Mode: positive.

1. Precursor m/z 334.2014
136.0758:100.0 "C8H10NO+"
165.0547:50.6 "C9H9O3+"
182.0813:49.2 "C9H12NO3+"
141.1277:12.5 "C9H17O+"
123.0439:9.0 "C7H7O2+"
69.0705:7.2 "C5H9+"
147.0438:6.8 "C9H7O2+"
135.1167:6.5 "C10H15+"
288.1456:6.5
67.0550:6.0 "C5H7+"
119.0496:5.4 "C8H7O+"
274.1393:4.9
93.0703:4.6 "C7H9+"
91.0546:4.4 "C7H7+"
Assignment: Likely formula C19H27NO4 ([M+H]+, ion C19H28NO4+). Class: Carboxylic acids and derivatives. tR 243 s.

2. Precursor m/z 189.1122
57.0706:100.0 "C4H9+"
85.0653:68.7 "C5H9O+"
111.0808:44.3 "C7H11O+"
93.0705:42.9 "C7H9+"
81.0705:38.4 "C6H9+"
55.0550:36.3 "C4H7+"
69.0340:34.2 "C4H5O+"
129.0915:30.5 "C7H13O2+"
67.0548:24.9 "C5H7+"
69.0704:18.8 "C5H9+"
57.0342:17.0 "C3H5O+"
79.0546:15.3 "C6H7+"
85.0289:15.2 "C4H5O2+"
83.0860:14.2 "C6H11+"
Assignment: Composition C9H17O4+; not identified further. tR 261 s.

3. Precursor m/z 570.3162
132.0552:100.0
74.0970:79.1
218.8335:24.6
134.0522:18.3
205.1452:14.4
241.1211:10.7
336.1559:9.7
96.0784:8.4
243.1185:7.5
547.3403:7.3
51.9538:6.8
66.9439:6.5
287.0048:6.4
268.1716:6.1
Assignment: Unassigned. tR 267 s.

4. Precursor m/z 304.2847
304.2845:100.0 "C17H38NO3+ (precursor)"
256.2634:66.3 "C16H34NO+"
88.0762:21.7 "C4H10NO+"
74.0607:15.7 "C3H8NO+"
56.0502:12.9 "C3H6N+"
122.0814:12.8 "C4H12NO3+"
58.0658:9.7 "C3H8N+"
57.0706:8.3 "C4H9+"
118.0865:8.0 "C5H12NO2+"
71.0862:6.0 "C5H11+"
286.2740:4.0 "C17H36NO2+"
85.1017:2.9 "C6H13+"
60.0451:2.7 "C2H6NO+"
86.0605:2.6
Assignment: Composition C17H38NO3+; not identified further. tR 269 s.

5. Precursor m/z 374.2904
120.0658:100.0 "C4H10NO3+"
102.0554:46.4 "C4H8NO2+"
74.0606:46.0 "C3H8NO+"
74.0971:41.6 "C4H12N+"
106.0498:15.6 "C3H8NO3+"
56.0500:11.8 "C3H6N+"
222.2395:11.5
60.0452:7.7 "C2H6NO+"
57.0706:7.2 "C4H9+"
222.2181:6.4
225.1640:6.2
325.7778:6.1
336.0492:5.9
80.9479:5.8
Assignment: Likely formula C20H39NO5 ([M+H]+, ion C20H40NO5+). Class: Carboxylic acids and derivatives. tR 269 s.
Candidates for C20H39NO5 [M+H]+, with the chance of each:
- CC(O)C(NC(=O)CCCCCCCCCCCCCCCO)C(=O)O (in silico) (5%)
- CCCCCCC(O)CCCCCCCCC(=O)NC(C(=O)O)C(C)O (in silico) (5%)
- CCCCCCCCCCCCCCC(O)C(=O)NC(C(=O)O)C(C)O (in silico) (3%)
- not listed (87%)

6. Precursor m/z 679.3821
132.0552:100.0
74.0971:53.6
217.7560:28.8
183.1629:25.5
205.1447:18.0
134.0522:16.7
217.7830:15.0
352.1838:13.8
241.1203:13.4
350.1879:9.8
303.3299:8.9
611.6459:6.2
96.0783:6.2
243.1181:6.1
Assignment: Unknown. tR 273 s.

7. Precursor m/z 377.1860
331.1805:100.0 "C22H23N2O+"
212.1069:86.3 "C14H14NO+"
239.1180:20.6 "C15H15N2O+"
74.0972:4.5 "C4H12N+"
359.3018:3.8
160.8363:3.1
342.7086:3.1
212.0862:2.7
331.1437:2.6
Assignment: Likely formula C23H24N2O3 ([M+H]+, ion C23H25N2O3+). tR 275 s.

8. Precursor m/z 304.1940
150.0583:100.0 "C5H12NO2S+"
104.0532:96.7 "C4H10NS+"
133.0318:56.4 "C5H9O2S+"
56.0502:34.5 "C3H6N+"
57.0706:19.3 "C4H9+"
71.0861:19.0 "C5H11+"
80.0499:15.1
256.1911:12.3 "C14H26NO3+"
85.1017:11.9 "C6H13+"
61.0113:8.6 "C2H5S+"
60.0451:8.2
222.2582:8.0
256.2626:7.7
102.0552:7.4 "C4H8NO2+"
Assignment: C15H29NO3S, [M+H]+, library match (level 2). SMILES CCCCCCCCCC(=O)NC(CCSC)C(=O)O. tR 286 s.

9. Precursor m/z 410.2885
410.2876:100.0 "C21H41NNaO5+ (precursor)"
128.0321:37.9 "C3H7NNaO3+"
392.2784:22.8 "C21H39NNaO4+"
86.0969:16.7 "C5H12N+"
74.0971:14.0 "C4H12N+"
59.0498:11.4 "C3H7O+"
323.1258:8.4
110.0217:5.7 "C3H5NNaO2+"
132.1015:4.9 "C6H14NO2+"
223.2660:4.8
245.0766:3.8
305.2455:3.3 "C18H34NaO2+"
136.1391:2.6
50.9274:2.3
Assignment: Likely formula C21H41NO5 ([M+Na]+, ion C21H41NNaO5+). Another ion of the same compound would help confirm this. tR 292 s.

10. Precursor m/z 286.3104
286.3103:100.0 "C18H40NO+ (precursor)"
58.0658:11.4 "C3H8N+"
76.0763:11.3 "C3H10NO+"
57.0706:8.8 "C4H9+"
71.0861:4.8 "C5H11+"
268.2998:3.6 "C18H38N+"
86.0968:3.5 "C5H12N+"
268.2638:3.2
85.1015:2.7 "C6H13+"
120.0810:2.4
72.0813:2.0 "C4H10N+"
245.1279:1.9
132.1021:1.9
86.0607:1.4
Assignment: Likely formula C18H39NO ([M+H]+, ion C18H40NO+). tR 300 s.
Candidates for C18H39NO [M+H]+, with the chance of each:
- 1-(pentadecylamino)propan-2-ol, CCCCCCCCCCCCCCCNCC(C)O (18%)
- CCCCCCCCCCCCCC(C)NCC(C)O (in silico) (3%)
- not listed (79%)

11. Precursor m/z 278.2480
81.0705:100.0 "C6H9+"
95.0860:83.8 "C7H11+"
278.2482:65.3 "C18H32NO+ (precursor)"
109.1017:60.5 "C8H13+"
67.0550:60.4 "C5H7+"
261.2216:47.5 "C18H29O+"
123.1170:30.5 "C9H15+"
135.1170:30.3 "C10H15+"
121.1015:28.5 "C9H13+"
243.2116:26.3 "C18H27+"
107.0860:25.8 "C8H11+"
93.0704:19.7 "C7H9+"
149.1323:18.5 "C11H17+"
69.0705:18.0 "C5H9+"
Assignment: Composition C18H32NO+; not identified further. tR 316 s.

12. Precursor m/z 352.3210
81.0705:100.0 "C6H9+"
95.0861:95.8 "C7H11+"
74.0971:70.5
67.0549:63.4 "C5H7+"
335.2944:52.5 "C22H39O2+"
83.0861:47.4 "C6H11+"
109.1016:46.0 "C8H13+"
69.0706:40.7 "C5H9+"
132.0551:32.4
97.1017:26.1 "C7H13+"
123.1172:26.0 "C9H15+"
93.0703:20.1 "C7H9+"
317.2849:20.0 "C22H37O+"
135.1170:18.8 "C10H15+"
Assignment: Composition C22H42NO2+; not identified further. tR 328 s.

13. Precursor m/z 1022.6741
86.0970:100.0 "C5H12N+"
227.1755:26.0 "C12H23N2O2+"
199.1806:25.5 "C11H23N2O+"
72.0815:23.6 "C4H10N+"
201.1234:19.6 "C9H17N2O3+"
84.0451:18.8 "C4H6NO+"
328.1862:17.7 "C13H24N6O4+•"
102.0555:17.6 "C4H8NO2+"
370.2585:14.8 "C18H34N4O4+•"
441.2726:14.0 "C21H37N4O6+"
352.2484:13.2 "C20H34NO4+"
229.1183:12.9 "C10H17N2O4+"
185.1646:12.2 "C10H21N2O+"
483.3419:9.7
Assignment: Likely formula C52H91N7O13 ([M+H]+, ion C52H92N7O13+). Class: Peptidomimetics. tR 339 s.
Candidates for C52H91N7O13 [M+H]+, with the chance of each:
- CC(C)CCCCCCCCCC1CC(=O)NC(CCC(=O)O)C(=O)NC(CC(C)C)C(=O)NC(CC(C)C)C(=O)NC(C(C)C)C(=O)NC(CC(=O)O)C(=O)NC(CC(C)C)C(=O)NC(C(C)C)C(=O)O1 (44%)
- CCC(C)CCCCCCCCC1CC(=O)NC(CCC(=O)O)C(=O)NC(CC(C)C)C(=O)NC(CC(C)C)C(=O)NC(C(C)C)C(=O)NC(CC(=O)O)C(=O)NC(CC(C)C)C(=O)NC(C(C)C)C(=O)O1 (12%)
- CCCCCCCCCCCCCC1OC(=O)C(CC(C)C)NC(=O)C(CC(C)C)NC(=O)C(CC(=O)O)NC(=O)C(C(C)C)NC(=O)C(CC(C)C)NC(=O)C(C(C)C)NC(=O)C(CCC(=O)O)NC1=O (4%)
- not listed (40%)

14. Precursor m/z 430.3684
430.3689:100.0 "C28H48NO2+ (precursor)"
164.1071:74.4 "C10H14NO+"
57.0705:12.4 "C4H9+"
122.0600:8.5 "C7H8NO+"
74.0970:8.4 "C4H12N+"
95.0859:6.9 "C7H11+"
133.1012:6.5 "C10H13+"
81.0704:5.2 "C6H9+"
67.0546:4.6 "C5H7+"
303.3333:4.6
90.0278:4.0
350.8253:3.9
69.0704:3.8 "C5H9+"
65.0299:3.3
Assignment: Composition C28H48NO2+; not identified further. tR 341 s.

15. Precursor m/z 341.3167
89.0351:100.0 "C2H5N2O2+"
341.3163:78.6 "C20H41N2O2+ (precursor)"
57.0706:75.2 "C4H9+"
71.0862:45.5 "C5H11+"
85.1020:24.4 "C6H13+"
71.0247:20.8 "C2H3N2O+"
69.0704:5.0 "C5H9+"
89.9164:4.8
221.1416:4.7
108.0732:4.4
80.0033:4.4
71.8807:4.2
Assignment: Likely formula C20H40N2O2 ([M+H]+, ion C20H41N2O2+). tR 343 s.

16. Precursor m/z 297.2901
256.2638:100.0 "C16H34NO+"
57.0708:10.7 "C4H9+"
70.0659:9.6 "C4H8N+"
69.0704:8.6 "C5H9+"
83.0861:6.6 "C6H11+"
84.0814:6.4 "C5H10N+"
69.8883:5.4
53.9794:5.3
Assignment: Composition C18H37N2O+; not identified further. Another ion of the same compound would help confirm this. tR 346 s.

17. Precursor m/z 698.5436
311.2943:100.0 "C20H39O2+"
89.0604:14.7 "C4H9O2+"
59.0498:9.8 "C3H7O+"
133.0864:6.6 "C6H13O3+"
57.0706:6.0 "C4H9+"
303.3376:5.1
74.0968:4.9
670.2479:3.4
254.1892:3.1
316.2503:2.9
85.1013:2.9
161.0614:2.8
Assignment: Likely formula C36H72O11 ([M+NH4]+, ion C36H76NO11+). tR 348 s.
Candidates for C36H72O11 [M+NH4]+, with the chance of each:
- CCCCCCCCCCCCCCCCCC(=O)OCCOCCOCCOCCOCCOCCOCCOCCOCCO (49%)
- not listed (51%)

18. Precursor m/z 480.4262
74.0971:100.0
89.0602:69.3
57.0706:26.4 "C4H9+"
133.0859:24.6
71.0861:22.7 "C5H11+"
85.1014:17.3 "C6H13+"
107.0701:6.3 "C4H11O3+"
112.0216:6.3
410.7390:5.9
97.1011:5.9 "C7H13+"
146.8478:5.3
Assignment: Composition C26H58NO6+; not identified further. Class: Organooxygen compounds. tR 348 s.

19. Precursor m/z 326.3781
326.3787:100.0 "C22H48N+ (precursor)"
186.2218:10.9 "C12H28N+"
256.2634:5.6
57.0707:4.8 "C4H9+"
71.0861:3.3 "C5H11+"
303.3336:2.1
58.0658:1.6 "C3H8N+"
82.9453:1.4
85.1014:1.3 "C6H13+"
88.0762:1.3
69.0705:1.0 "C5H9+"
90.9770:1.0
284.2950:1.0
74.0967:0.9 "C4H12N+"
Assignment: Composition C22H48N+; not identified further. tR 360 s.

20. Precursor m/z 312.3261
312.3263:100.0 "C20H42NO+ (precursor)"
60.0452:38.4 "C2H6NO+"
57.0706:10.3 "C4H9+"
71.0862:7.0 "C5H11+"
74.0970:5.3 "C4H12N+"
80.9484:2.5
85.1018:2.5 "C6H13+"
252.2660:1.5
78.9344:1.4
266.0566:1.4
68.9504:1.3
69.9186:1.2
94.9974:1.2
Assignment: Likely formula C20H41NO ([M+H]+, ion C20H42NO+). tR 366 s.
Candidates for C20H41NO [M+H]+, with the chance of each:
- N-octadecylacetamide, CCCCCCCCCCCCCCCCCCNC(C)=O (46%)
- not listed (54%)

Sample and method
Source: Bacillus subtilis
Treatment: asulam
Dataset: ChemProp2-Xenobiotic Metabolism
